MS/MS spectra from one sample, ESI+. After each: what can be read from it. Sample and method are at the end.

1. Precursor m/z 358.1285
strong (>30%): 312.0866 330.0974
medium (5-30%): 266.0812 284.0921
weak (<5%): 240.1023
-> Best ion formula, uncertain: C19H20NO6+. (p = 0.88). It comes off at 445 s.
Assigned peaks: 266.0812 C16H12NO3+ (loss of C3H8O3); 284.0921 C16H14NO4+ (loss of C3H6O2); 312.0866 C17H14NO5+ (loss of C2H6O); 330.0974 C17H16NO6+ (loss of C2H4)

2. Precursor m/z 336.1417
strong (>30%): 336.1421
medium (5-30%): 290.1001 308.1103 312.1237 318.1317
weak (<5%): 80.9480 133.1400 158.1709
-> Ion formula C15H23NNaO6+; adduct and structure open. This ion alone may not settle the call. (p = 0.97). It comes off at 445 s.
Assigned peaks: 290.1001 C13H17NNaO5+ (loss of C2H6O); 308.1103 C13H19NNaO6+ (loss of C2H4); 318.1317 C15H21NNaO5+ (loss of H2O); 336.1421 C15H23NNaO6+ (precursor)

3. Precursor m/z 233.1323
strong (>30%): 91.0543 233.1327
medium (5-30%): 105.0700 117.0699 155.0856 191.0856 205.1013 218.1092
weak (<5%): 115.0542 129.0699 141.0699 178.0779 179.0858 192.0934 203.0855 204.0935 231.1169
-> Ion formula C18H17+; adduct and structure open. (p = 1.00). It comes off at 436 s.
Assigned peaks: 91.0543 C7H7+ (loss of C11H10); 105.0700 C8H9+ (loss of C10H8); 117.0699 C9H9+ (loss of C9H8); 129.0699 C10H9+ (loss of C8H8); 141.0699 C11H9+ (loss of C7H8); 155.0856 C12H11+ (loss of C6H6); 191.0856 C15H11+ (loss of C3H6); 203.0855 C16H11+ (loss of C2H6); 204.0935 C16H12+•; 205.1013 C16H13+ (loss of C2H4); 218.1092 C17H14+•; 233.1327 C18H17+ (precursor)

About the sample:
MS platform: Q Exactive
Study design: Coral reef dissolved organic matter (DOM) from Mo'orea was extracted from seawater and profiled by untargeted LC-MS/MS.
This injection: run type: pooled QC; method: Q Exactive LC-MS/MS, PPL extract
Data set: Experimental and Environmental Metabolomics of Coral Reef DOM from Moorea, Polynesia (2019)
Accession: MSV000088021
